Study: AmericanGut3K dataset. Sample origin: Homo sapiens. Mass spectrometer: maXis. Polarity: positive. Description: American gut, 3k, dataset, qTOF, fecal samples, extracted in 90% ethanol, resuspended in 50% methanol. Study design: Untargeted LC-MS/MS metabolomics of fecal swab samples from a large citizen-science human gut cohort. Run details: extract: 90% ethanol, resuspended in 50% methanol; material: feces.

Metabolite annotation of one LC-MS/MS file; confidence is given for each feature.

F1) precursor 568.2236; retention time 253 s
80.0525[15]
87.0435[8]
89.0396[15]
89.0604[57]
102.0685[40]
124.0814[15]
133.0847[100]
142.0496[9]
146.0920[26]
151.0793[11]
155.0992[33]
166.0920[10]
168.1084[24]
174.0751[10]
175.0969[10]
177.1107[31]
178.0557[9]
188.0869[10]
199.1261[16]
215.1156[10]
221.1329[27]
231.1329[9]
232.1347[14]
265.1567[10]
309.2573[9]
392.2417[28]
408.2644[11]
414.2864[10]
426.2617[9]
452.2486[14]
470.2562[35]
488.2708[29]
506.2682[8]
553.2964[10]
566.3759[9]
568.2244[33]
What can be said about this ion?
No annotation.

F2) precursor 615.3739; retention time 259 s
129.0891[13] C7H13O2+
145.0997[4] C11H13+
204.0859[5]
213.1645[5]
227.1787[4] C17H23+
253.1928[6] C19H25+
349.2895[6] C19H41O5+
367.2968[15]
368.3005[4]
385.3098[100] C26H41O2+
386.3125[36]
387.3137[5]
403.3196[66] C26H43O3+
404.3208[22]
421.3305[13] C26H45O4+ (C6H10O7 lost)
439.3471[8]
561.3441[13]
579.3538[22]
580.3557[9]
Annotation?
Ion C32H55O11+, likely [M+H]+ of C32H54O11; structure open. Class: Steroids and steroid derivatives.

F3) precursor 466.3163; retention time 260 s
76.0391[5]
93.0677[5]
95.0858[4]
145.1063[6]
147.1158[6]
157.1051[6]
158.0769[9]
159.1151[6] C12H15+
161.1347[8]
183.1165[4] C14H15+
185.1330[10]
187.1475[4] C14H19+
197.1313[6] C15H17+
199.1452[9] C15H19+
201.1637[6] C15H21+
209.1301[7] C16H17+
211.1443[5]
227.1439[4]
227.1820[4]
229.1544[6]
316.1974[4]
319.2430[10] C17H35O5+ (C9H9NO lost)
337.2517[27] C24H33O+ (C2H11NO5 lost)
338.2593[8]
412.2846[100] C26H38NO3+ (3 H2O lost)
413.2859[23]
430.2957[97]
431.2970[18]
432.2975[5]
448.3094[15]
449.3069[6]
464.2895[15]
466.3128[15] C26H44NO6+ precursor
What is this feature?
C26H43NO6, seen as [M+H]+. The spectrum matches glycocholic acid, C1CC2(C)C(CC1O)CC(O)C1C2CC(O)C2(C)C(C(C)CCC(=O)NCC(=O)O)CCC12 (MSI level 2). Class: Lipids and lipid-like molecules > Steroids and steroid derivatives.

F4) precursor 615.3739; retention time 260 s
87.0440[6] C4H7O2+
119.0817[5]
129.0894[8] C7H13O2+
136.8838[4]
145.0997[5] C11H13+
161.1335[7]
169.1047[6]
173.1320[6] C13H17+
177.1053[5]
187.1466[7] C14H19+
200.1556[6]
203.1810[5]
204.0818[6]
213.1647[7]
239.1779[5] C18H23+
241.1948[11] C18H25+
253.1995[16]
323.2751[6]
349.2920[12] C19H41O5+
367.3011[15]
368.2943[5]
385.2554[4] C21H37O6+
385.3100[100] C26H41O2+
386.3120[25]
387.3274[7]
403.3208[62] C26H43O3+
404.3291[29]
421.3335[9]
422.3385[7]
439.3389[10] C26H47O5+ (C6H8O6 lost)
543.3322[5]
561.3325[6]
562.3497[7]
579.3490[30] C32H51O9+ (2 H2O lost)
580.3604[10] C32H52O9+•
581.3553[6]
What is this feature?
Ion C32H55O11+, likely [M+H]+ of C32H54O11; structure open. Class: Steroids and steroid derivatives.

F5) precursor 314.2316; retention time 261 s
85.0271[71] C4H5O2+
109.1087[4]
135.1155[6] C10H15+ (C7H17NO4 lost)
144.1017[6] C7H14NO2+ (C10H18O2 lost)
151.1132[3]
152.1142[4]
153.0880[4]
153.1314[3]
157.0494[5] C7H9O4+ (C10H23N lost)
157.0970[4]
158.0514[5]
167.0872[3]
169.1165[3]
171.1359[5] C10H19O2+ (C7H13NO2 lost)
180.0084[5]
205.0916[3]
215.9291[5]
223.0896[3]
229.1525[5]
253.1418[27]
254.1509[6]
255.1615[12]
267.2247[3]
274.0411[4]
285.1270[5]
293.1641[6]
312.2139[26]
314.2326[100] C17H32NO4+ precursor
Identity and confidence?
Ion formula C17H32NO4+; adduct and structure open. Class: Fatty Acyls.

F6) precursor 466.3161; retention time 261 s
158.0810[6] C7H12NO3+ (*C(C)CCC(=O)NCC(=O)O)
199.1479[5] C15H19+
209.1311[6] C16H17+
213.1629[6] C16H21+
227.1440[7]
227.1796[4] C17H23+
319.2408[10] C24H31+ (C2H13NO6 lost)
337.2522[29] C24H33O+ (C2H11NO5 lost)
338.2546[8]
412.2845[100] C26H38NO3+ (3 H2O lost)
413.2877[28]
430.2948[66] C26H40NO4+ (2 H2O lost)
431.2983[18]
448.3043[19] C26H42NO5+ (H2O lost)
449.3107[5]
466.3173[14] C26H44NO6+ precursor
Which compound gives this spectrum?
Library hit: glycocholic acid; C26H43NO6; [M+H]+; CC(CCC(=O)NCC(=O)O)C1CCC2C3C(O)CC4CC(O)CCC4(C)C3CC(O)C12C. No standard was run, so an isomer is possible. Belongs to Steroids and steroid derivatives.

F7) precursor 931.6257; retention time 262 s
209.1321[5] C16H17+
213.1610[7] C16H21+
227.1427[10] C16H19O+
319.2410[13] C24H31+
337.2509[37] C24H33O+
338.2543[7]
412.2849[100]
413.2883[24]
414.2878[6]
430.2943[52]
431.2989[15]
448.3040[14] C26H42NO5+
449.3083[6]
466.3151[50] C26H44NO6+
467.3194[17]
931.6226[23] C52H87N2O12+ precursor
Identity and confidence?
Ion formula C52H87N2O12+; adduct and structure open. Class: Steroids and steroid derivatives.

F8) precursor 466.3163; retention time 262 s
158.0800[5] C7H12NO3+ (*C(C)CCC(=O)NCC(=O)O)
199.1470[4] C15H19+
209.1312[6] C16H17+
213.1633[5] C16H21+
227.1422[7] C16H19O+
319.2410[9] C24H31+ (C2H13NO6 lost)
337.2520[26] C24H33O+ (C2H11NO5 lost)
338.2561[7]
412.2841[100] C26H38NO3+ (3 H2O lost)
413.2880[27]
414.2923[4]
430.2943[67] C26H40NO4+ (2 H2O lost)
431.2976[15]
448.3040[19] C26H42NO5+ (H2O lost)
449.3087[6]
466.3141[13] C26H44NO6+ precursor
Identity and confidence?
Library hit: glycocholic acid; C26H43NO6; [M+H]+; CC(CCC(=O)NCC(=O)O)C1CCC2C3C(O)CC4CC(O)CCC4(C)C3CC(O)C12C. Compound class: Lipids and lipid-like molecules > Steroids and steroid derivatives.

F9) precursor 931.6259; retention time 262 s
199.1478[5] C15H19+
209.1311[6] C16H17+
213.1616[5] C16H21+
227.1418[6] C16H19O+
319.2435[9] C17H35O5+
320.2441[4]
337.2523[39] C24H33O+
338.2573[9]
412.2840[100]
413.2870[27]
414.2971[4] C26H40NO3+
430.2932[51] C26H40NO4+
431.2977[13]
448.3060[19]
449.3102[5]
466.3147[68] C26H44NO6+
467.3196[19]
931.6257[33] C52H87N2O12+ precursor
What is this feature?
Ion formula C52H87N2O12+; adduct and structure open. Class: Steroids and steroid derivatives.

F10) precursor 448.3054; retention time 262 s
76.0391[5] C2H6NO2+
109.0991[7] C8H13+
119.0842[12] C9H11+
131.0844[7] C10H11+
157.1021[4]
158.0795[16] C7H12NO3+
159.1157[5] C12H15+
161.1330[12]
185.1307[7] C14H17+
186.1373[4]
213.1644[13]
215.1739[5]
226.1637[4]
227.1739[8]
229.1592[6]
281.1856[4]
318.2096[4]
319.2060[4]
319.2434[14] C17H35O5+ (C9H7N lost)
337.2090[5]
337.2527[36] C24H33O+ (C2H9NO4 lost)
338.2603[6]
371.2575[6] C24H35O3+ (C2H7NO2 lost)
412.2826[100] C26H38NO3+ (2 H2O lost)
413.2874[31]
414.2895[10]
430.2930[28] C26H40NO4+ (H2O lost)
431.2971[11]
448.3052[16] C26H42NO5+ precursor
Annotation?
Ion formula C26H42NO5+; adduct and structure open. Class: Steroids and steroid derivatives.

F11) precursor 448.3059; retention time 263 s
119.0845[11] C9H11+
131.0818[6]
145.0985[9]
157.0978[10]
173.1308[6] C13H17+
183.1078[6]
199.1419[13]
201.1671[7]
209.1271[6]
213.1643[8]
238.1224[11] C16H16NO+
241.1414[7] C13H21O4+
243.1753[7]
253.1969[5]
254.9351[5]
260.1210[6]
293.2207[8]
319.2406[7] C24H31+ (C2H11NO5 lost)
321.2610[7] C17H37O5+ (C9H5N lost)
332.2127[7]
337.2540[45]
338.2508[8]
339.2711[9]
341.1111[5]
384.1684[6]
412.2842[100] C26H38NO3+ (2 H2O lost)
413.2827[17]
414.2976[21]
430.2911[57] C26H40NO4+ (H2O lost)
431.3058[8]
432.3018[5]
440.2878[6]
446.1852[11]
446.2208[13]
446.2945[18]
448.3048[12] C26H42NO5+ precursor
Annotation?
Ion formula C26H42NO5+; adduct and structure open. Class: Steroids and steroid derivatives.
Structure candidates, most likely first: 7-oxo-glycolithocholate, CC(CCC(=O)NCC(=O)O)C1CCC2C3C(=O)CC4CC(O)CCC4(C)C3CCC12C as [M+H]+ (0.13); CC(CCC(=O)NCC(=O)O)C1CCC2C3CC(O)C4CC(O)CCC4(C)C3CC(O)C12C as [M+H-H2O]+ (0.03); not listed (0.84)

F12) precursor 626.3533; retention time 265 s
147.1144[4]
161.1343[4]
201.1643[4]
215.1787[5] C16H23+
321.2571[6] C24H33+
339.2689[15]
340.2708[5]
399.3252[4] C27H43O2+
414.2995[100] C26H40NO3+
415.3031[32]
416.3056[6]
432.3098[69] C26H42NO4+ (C6H10O7 lost)
433.3150[14]
450.3196[42] C26H44NO5+ (C6H8O6 lost)
451.3197[10]
590.3302[13] C32H48NO9+ (2 H2O lost)
608.3427[8] C32H50NO10+ (H2O lost)
623.0327[66]
624.0329[18]
626.3518[11] C32H52NO11+ precursor
Identity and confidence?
Ion C32H52NO11+, likely [M+H]+ of C32H51NO11; structure open. Class: Steroids and steroid derivatives.
Structure candidates for C32H51NO11 [M+H]+, most likely first: Glycochenodeoxycholic acid 3-glucuronide, CC(CCC(=O)NCC(=O)O)C1CCC2C3C(O)CC4CC(OC5OC(C(=O)O)C(O)C(O)C5O)CCC4(C)C3CCC12C (0.23); CC(CCC(=O)NCC(=O)O)C1CCC2C3CCC4CC(OC5OC(C(=O)O)C(O)C(O)C5O)CCC4(C)C3CC(O)C12C (in silico) (0.08); not listed (0.69)

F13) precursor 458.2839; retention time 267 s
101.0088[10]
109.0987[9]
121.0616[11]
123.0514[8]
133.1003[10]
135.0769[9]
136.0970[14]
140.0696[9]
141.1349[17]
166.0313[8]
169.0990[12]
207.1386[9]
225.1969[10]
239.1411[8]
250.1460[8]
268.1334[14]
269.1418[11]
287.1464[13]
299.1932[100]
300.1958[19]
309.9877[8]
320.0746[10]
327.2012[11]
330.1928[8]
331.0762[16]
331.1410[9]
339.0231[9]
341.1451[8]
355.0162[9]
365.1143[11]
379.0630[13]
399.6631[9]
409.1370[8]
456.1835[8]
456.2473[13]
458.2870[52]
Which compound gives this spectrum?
No annotation.

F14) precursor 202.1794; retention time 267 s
88.0758[2] C4H10NO+ (C7H14O lost)
140.0564[1]
165.0644[2]
165.1593[1]
174.1837[24] C10H24NO+ (CO lost)
184.1697[3]
185.1669[2]
185.2122[2]
202.1798[100] C11H24NO2+ precursor
Annotation?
Ion C11H24NO2+, likely [M+H]+ of C11H23NO2; structure open.

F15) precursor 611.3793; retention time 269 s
105.0699[9] C8H9+
121.1025[12]
133.0870[40]
146.0933[10]
159.1149[13] C12H15+
161.1232[10]
173.1322[19] C13H17+
177.1113[15] C8H17O4+
184.0750[21]
199.1232[18]
199.1483[10]
202.1770[18]
213.1626[10] C16H21+
215.1775[9] C16H23+
221.1357[9] C10H21O5+
224.7649[8]
252.1837[9]
255.2081[12] C19H27+
259.8893[9]
265.1652[12]
273.2209[10] C19H29O+
342.1782[9]
381.3117[100] C27H41O+
383.3132[8] C23H43O4+
399.3244[42] C27H43O2+
400.3290[20]
414.3006[15]
417.3275[12]
450.3104[19] C30H42O3+•
539.3529[9] C30H51O8+ (C3H4O2 lost)
540.3383[11] C33H48O6+•
557.3444[39] C33H49O7+ (3 H2O lost)
558.3430[22]
575.3685[42]
576.3696[10]
608.3526[9]
Which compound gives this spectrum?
Ion formula C33H55O10+; adduct and structure open. Class: Steroids and steroid derivatives.

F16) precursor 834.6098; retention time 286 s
355.2627[100] C24H35O2+
356.2662[24]
373.2739[53]
374.2762[14]
391.2836[5]
426.3217[40] C32H42+•
427.3248[10]
431.2765[48] C26H39O5+
432.2812[6]
817.5832[20]
818.5874[12] C48H82O10+•
Annotation?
Ion formula C48H84NO10+; adduct and structure open. Class: Steroids and steroid derivatives.

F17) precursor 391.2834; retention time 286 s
133.1018[6]
145.1004[5] C11H13+
147.1160[4] C11H15+
159.1156[4] C12H15+
161.1326[5]
199.1478[5] C15H19+ (C9H20O4 lost)
213.1640[9]
261.1827[4] C17H25O2+ (C7H14O2 lost)
337.2490[6] C24H33O+ (3 H2O lost)
355.2615[100] C24H35O2+ (2 H2O lost)
356.2656[19]
373.2739[21] C24H37O3+ (H2O lost)
374.2765[4]
391.2862[6]
What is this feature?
Ion formula C24H39O4+; adduct and structure open. Class: Steroids and steroid derivatives.

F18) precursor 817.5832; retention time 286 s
337.2520[4] C24H33O+
355.2627[100] C24H35O2+
356.2662[25]
373.2737[61] C24H37O3+
374.2773[17]
391.2842[5] C24H39O4+
799.5732[7]
800.5794[5]
817.5839[28] C48H81O10+ precursor
Identity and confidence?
Ion formula C48H81O10+; adduct and structure open. Class: Steroids and steroid derivatives.
